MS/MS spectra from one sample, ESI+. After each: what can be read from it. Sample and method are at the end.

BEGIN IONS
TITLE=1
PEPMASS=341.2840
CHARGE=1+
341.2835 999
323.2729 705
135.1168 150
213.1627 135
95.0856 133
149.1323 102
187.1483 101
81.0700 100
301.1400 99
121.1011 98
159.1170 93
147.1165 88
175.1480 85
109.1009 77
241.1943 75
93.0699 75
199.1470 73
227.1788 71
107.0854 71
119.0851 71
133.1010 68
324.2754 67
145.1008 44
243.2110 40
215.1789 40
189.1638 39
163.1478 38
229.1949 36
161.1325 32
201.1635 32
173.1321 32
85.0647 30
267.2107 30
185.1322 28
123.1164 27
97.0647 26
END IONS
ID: The ion is C24H37O+. Class: Steroids and steroid derivatives. (p = 1.00). tR 405 s.
Peak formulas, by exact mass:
  81.0700: C6H9+
  85.0647: C5H9O+
  93.0699: C7H9+
  95.0856: C7H11+
  107.0854: C8H11+
  109.1009: C8H13+
  119.0851: C9H11+
  121.1011: C9H13+
  133.1010: C10H13+
  135.1168: C10H15+
  145.1008: C11H13+
  147.1165: C11H15+
  149.1323: C11H17+
  159.1170: C12H15+
  161.1325: C12H17+
  163.1478: C12H19+
  173.1321: C13H17+
  175.1480: C13H19+
  187.1483: C14H19+
  189.1638: C14H21+
  201.1635: C15H21+
  215.1789: C16H23+
  227.1788: C17H23+
  229.1949: C17H25+
  241.1943: C18H25+
  243.2110: C18H27+ loss of C6H10O
  267.2107: C20H27+ loss of C4H10O
  323.2729: C24H35+ loss of H2O
  341.2835: precursor
Chance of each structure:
  CC(CCC=O)C1CCC2C3CCC4CC(O)CCC4(C)C3=CCC12C as [M+H-H2O]+ 0.04
  CC(=O)CCCC1CCC2C3CC=C4CC(O)CCC4(C)C3CCC12C as [M+H-H2O]+ 0.03
  Lithocholic acid, CC(CCC(=O)O)C1CCC2C3CCC4CC(O)CCC4(C)C3CCC12C as [M+H-2H2O]+ 0.03
  not listed 0.90

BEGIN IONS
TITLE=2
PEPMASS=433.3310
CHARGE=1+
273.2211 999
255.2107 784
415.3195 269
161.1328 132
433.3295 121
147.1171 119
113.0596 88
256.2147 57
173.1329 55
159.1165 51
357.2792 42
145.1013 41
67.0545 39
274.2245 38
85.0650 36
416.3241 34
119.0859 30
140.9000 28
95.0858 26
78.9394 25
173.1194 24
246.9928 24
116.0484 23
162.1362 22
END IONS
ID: The ion is C27H45O4+. (p = 1.00). tR 410 s.
Peak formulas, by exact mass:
  113.0596: C6H9O2+
  145.1013: C11H13+
  147.1171: C11H15+
  159.1165: C12H15+
  161.1328: C12H17+
  173.1329: C13H17+
  255.2107: C19H27+
  273.2211: C19H29O+
  357.2792: C24H37O2+ loss of C3H8O2
  415.3195: C27H43O3+ loss of H2O
  433.3295: precursor

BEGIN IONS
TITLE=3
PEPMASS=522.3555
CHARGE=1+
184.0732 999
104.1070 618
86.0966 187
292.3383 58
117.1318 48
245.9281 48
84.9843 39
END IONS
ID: LPC 18:1, C26H52NO7P, [M+H]+; lysophosphatidylcholine by its class-specific fragments. tR 383 s.
Peak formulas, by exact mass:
  86.0966: C5H12N+
  104.1070: C5H14NO+
  184.0732: C5H15NO4P+

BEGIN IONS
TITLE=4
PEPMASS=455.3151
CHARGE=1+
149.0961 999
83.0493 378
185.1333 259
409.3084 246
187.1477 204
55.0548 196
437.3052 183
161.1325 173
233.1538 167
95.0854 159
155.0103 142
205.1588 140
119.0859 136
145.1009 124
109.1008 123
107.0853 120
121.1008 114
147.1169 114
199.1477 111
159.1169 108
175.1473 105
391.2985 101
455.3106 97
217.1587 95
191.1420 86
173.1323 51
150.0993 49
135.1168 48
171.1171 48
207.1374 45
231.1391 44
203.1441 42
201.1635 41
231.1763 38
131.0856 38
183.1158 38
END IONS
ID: The ion is C29H43O4+. (p = 0.97). tR 386 s.
Peak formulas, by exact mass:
  55.0548: C4H7+
  83.0493: C5H7O+
  95.0854: C7H11+
  107.0853: C8H11+
  109.1008: C8H13+
  119.0859: C9H11+
  121.1008: C9H13+
  135.1168: C10H15+
  145.1009: C11H13+
  147.1169: C11H15+
  149.0961: C10H13O+
  159.1169: C12H15+
  161.1325: C12H17+
  171.1171: C13H15+
  173.1323: C13H17+
  175.1473: C13H19+
  185.1333: C14H17+
  187.1477: C14H19+
  199.1477: C15H19+
  201.1635: C15H21+
  205.1588: C14H21O+
  207.1374: C13H19O2+
  217.1587: C15H21O+
  233.1538: C15H21O2+
  391.2985: C28H39O+ loss of CH2O2 + H2O
  409.3084: C28H41O2+ loss of CH2O2
  437.3052: C29H41O3+ loss of H2O
  455.3106: precursor

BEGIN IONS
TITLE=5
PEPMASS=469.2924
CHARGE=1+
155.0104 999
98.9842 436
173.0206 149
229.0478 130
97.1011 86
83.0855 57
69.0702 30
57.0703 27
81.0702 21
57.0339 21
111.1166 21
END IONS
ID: Lipid LPG O-16:1 (C22H45O8P, [M+H]+); chains and positions are not fixed. (p = 0.93). tR 399 s.
Peak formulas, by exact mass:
  83.0855: C6H11+
  97.1011: C7H13+
  98.9842: H4O4P+
  155.0104: C3H8O5P+
  173.0206: C3H10O6P+
  229.0478: C6H14O7P+

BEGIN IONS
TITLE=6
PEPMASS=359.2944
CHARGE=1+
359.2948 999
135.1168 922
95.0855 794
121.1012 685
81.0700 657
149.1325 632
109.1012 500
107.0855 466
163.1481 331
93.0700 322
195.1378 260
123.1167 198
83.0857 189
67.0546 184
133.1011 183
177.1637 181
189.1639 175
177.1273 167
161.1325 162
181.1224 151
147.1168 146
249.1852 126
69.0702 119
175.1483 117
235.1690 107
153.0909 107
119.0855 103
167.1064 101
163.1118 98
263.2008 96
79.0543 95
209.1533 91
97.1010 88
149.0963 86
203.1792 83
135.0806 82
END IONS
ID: C24H40O3, seen as [M+H-H2O]+. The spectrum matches Lithocholic acid, CC(CCC(=O)O)C1CCC2C3CCC4CC(O)CCC4(C)C3CCC12C (MSI level 2). No standard was run, so an isomer is possible. tR 405 s.
Peak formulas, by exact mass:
  67.0546: C5H7+
  69.0702: C5H9+
  79.0543: C6H7+
  81.0700: C6H9+
  83.0857: C6H11+
  93.0700: C7H9+
  95.0855: C7H11+
  97.1010: C7H13+
  107.0855: C8H11+
  109.1012: C8H13+
  119.0855: C9H11+
  121.1012: C9H13+
  123.1167: C9H15+
  133.1011: C10H13+
  135.0806: C9H11O+
  135.1168: C10H15+
  147.1168: C11H15+
  149.0963: C10H13O+
  149.1325: C11H17+
  153.0909: C9H13O2+
  161.1325: C12H17+
  163.1118: C11H15O+
  163.1481: C12H19+
  167.1064: C10H15O2+
  175.1483: C13H19+
  177.1273: C12H17O+
  177.1637: C13H21+
  181.1224: C11H17O2+
  189.1639: C14H21+
  195.1378: C12H19O2+
  203.1792: C15H23+
  209.1533: C13H21O2+
  235.1690: C15H23O2+
  249.1852: C16H25O2+
  263.2008: C17H27O2+ loss of C7H12
  359.2948: precursor

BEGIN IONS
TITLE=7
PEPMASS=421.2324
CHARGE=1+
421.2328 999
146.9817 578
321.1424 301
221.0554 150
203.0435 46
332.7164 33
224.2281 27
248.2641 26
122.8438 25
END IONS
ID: C18H39NaO7P+; most likely C18H39O7P as [M+Na]+. No structure assigned. Class: Organic phosphoric acids and derivatives. (p = 1.00). tR 390 s.
Peak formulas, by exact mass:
  146.9817: C2H5NaO4P+
  203.0435: C6H13NaO4P+
  221.0554: C6H15NaO5P+
  321.1424: C12H27NaO6P+
  421.2328: precursor
Chance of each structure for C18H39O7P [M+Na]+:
  Tri(butoxyethyl)phosphate, CCCCOCCOP(=O)(OCCOCCCC)OCCOCCCC 0.17
  not listed 0.83

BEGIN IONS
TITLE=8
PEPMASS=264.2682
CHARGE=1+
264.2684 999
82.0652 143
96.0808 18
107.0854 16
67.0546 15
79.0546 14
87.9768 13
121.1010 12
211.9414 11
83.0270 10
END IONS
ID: The ion is C18H34N+. (p = 0.99). tR 408 s.
Peak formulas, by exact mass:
  67.0546: C5H7+
  79.0546: C6H7+
  82.0652: C5H8N+
  96.0808: C6H10N+
  107.0854: C8H11+
  121.1010: C9H13+
  264.2684: precursor

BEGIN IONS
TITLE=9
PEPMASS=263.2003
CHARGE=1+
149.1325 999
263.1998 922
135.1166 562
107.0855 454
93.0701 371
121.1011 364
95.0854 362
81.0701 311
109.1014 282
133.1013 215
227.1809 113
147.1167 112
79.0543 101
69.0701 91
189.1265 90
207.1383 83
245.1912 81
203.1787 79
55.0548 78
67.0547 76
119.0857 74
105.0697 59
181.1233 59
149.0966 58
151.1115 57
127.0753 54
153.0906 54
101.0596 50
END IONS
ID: The ion is C17H27O2+. (p = 1.00). tR 402 s.
Peak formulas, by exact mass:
  55.0548: C4H7+
  67.0547: C5H7+
  69.0701: C5H9+
  79.0543: C6H7+
  81.0701: C6H9+
  93.0701: C7H9+
  95.0854: C7H11+
  101.0596: C5H9O2+
  105.0697: C8H9+
  107.0855: C8H11+
  109.1014: C8H13+
  119.0857: C9H11+
  121.1011: C9H13+
  127.0753: C7H11O2+
  133.1013: C10H13+
  135.1166: C10H15+
  147.1167: C11H15+
  149.0966: C10H13O+
  149.1325: C11H17+
  151.1115: C10H15O+
  153.0906: C9H13O2+
  189.1265: C13H17O+ loss of C4H10O
  203.1787: C15H23+ loss of C2H4O2
  207.1383: C13H19O2+ loss of C4H8
  263.1998: precursor

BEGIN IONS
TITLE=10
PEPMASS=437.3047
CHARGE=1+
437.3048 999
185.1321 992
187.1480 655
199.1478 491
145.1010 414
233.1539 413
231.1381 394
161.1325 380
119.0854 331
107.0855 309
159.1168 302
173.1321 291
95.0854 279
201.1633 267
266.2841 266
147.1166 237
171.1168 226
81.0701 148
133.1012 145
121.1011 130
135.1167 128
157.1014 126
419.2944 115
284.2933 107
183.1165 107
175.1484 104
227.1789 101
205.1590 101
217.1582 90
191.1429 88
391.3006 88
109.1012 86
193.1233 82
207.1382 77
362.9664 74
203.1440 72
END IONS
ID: The ion is C29H41O3+. (p = 1.00). tR 386 s.
Peak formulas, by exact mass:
  81.0701: C6H9+
  95.0854: C7H11+
  107.0855: C8H11+
  109.1012: C8H13+
  119.0854: C9H11+
  121.1011: C9H13+
  133.1012: C10H13+
  135.1167: C10H15+
  145.1010: C11H13+
  147.1166: C11H15+
  157.1014: C12H13+
  159.1168: C12H15+
  161.1325: C12H17+
  171.1168: C13H15+
  173.1321: C13H17+
  175.1484: C13H19+
  183.1165: C14H15+
  185.1321: C14H17+
  187.1480: C14H19+
  191.1429: C13H19O+
  199.1478: C15H19+
  201.1633: C15H21+
  203.1440: C14H19O+
  205.1590: C14H21O+
  207.1382: C13H19O2+
  217.1582: C15H21O+
  227.1789: C17H23+
  231.1381: C15H19O2+
  233.1539: C15H21O2+
  391.3006: C28H39O+ loss of CH2O2
  419.2944: C29H39O2+ loss of H2O
  437.3048: precursor

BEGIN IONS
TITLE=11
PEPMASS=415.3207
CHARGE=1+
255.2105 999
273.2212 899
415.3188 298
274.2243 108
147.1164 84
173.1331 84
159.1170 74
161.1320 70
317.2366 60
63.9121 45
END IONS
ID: The ion is C27H43O3+. (p = 1.00). tR 409 s.
Peak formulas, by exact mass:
  147.1164: C11H15+
  159.1170: C12H15+
  161.1320: C12H17+
  173.1331: C13H17+
  255.2105: C19H27+
  273.2212: C19H29O+
  415.3188: precursor

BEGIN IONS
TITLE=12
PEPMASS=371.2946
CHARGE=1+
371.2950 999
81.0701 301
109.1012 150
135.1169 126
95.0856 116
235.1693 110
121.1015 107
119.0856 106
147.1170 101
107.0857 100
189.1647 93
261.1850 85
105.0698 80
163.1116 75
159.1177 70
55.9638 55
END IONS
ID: The ion is C25H39O2+. (p = 0.97). tR 402 s.
Peak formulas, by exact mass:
  81.0701: C6H9+
  95.0856: C7H11+
  105.0698: C8H9+
  107.0857: C8H11+
  109.1012: C8H13+
  119.0856: C9H11+
  121.1015: C9H13+
  135.1169: C10H15+
  147.1170: C11H15+
  159.1177: C12H15+
  163.1116: C11H15O+
  189.1647: C14H21+
  235.1693: C15H23O2+
  261.1850: C17H25O2+
  371.2950: precursor
Chance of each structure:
  COC(=O)CCC(C)C1CCC2C3CCC4C=CCCC4(C)C3CC(O)C12C as [M+H-H2O]+ 0.13
  CC(CCC(=O)O)C1CCC2C3C(CCC12C)C1(C)CCC(O)CC1CC3(C)O as [M+H-2H2O]+ 0.08
  C#CC1CCC2(C)C(CCC3C4CCC(CCCC(=O)O)C4(C)CCC32)C1 as [M+H]+ 0.04
  not listed 0.75

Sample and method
Organism or sample type: Rattus
Mass spectrometer: Q Exactive
Preparation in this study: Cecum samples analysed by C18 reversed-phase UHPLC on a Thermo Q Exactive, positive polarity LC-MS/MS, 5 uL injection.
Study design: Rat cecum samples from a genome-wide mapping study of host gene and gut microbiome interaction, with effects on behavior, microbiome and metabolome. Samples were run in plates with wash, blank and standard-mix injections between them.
Material: cecum
Method: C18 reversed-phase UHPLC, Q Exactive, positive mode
Study: SEED - Rat Cecum
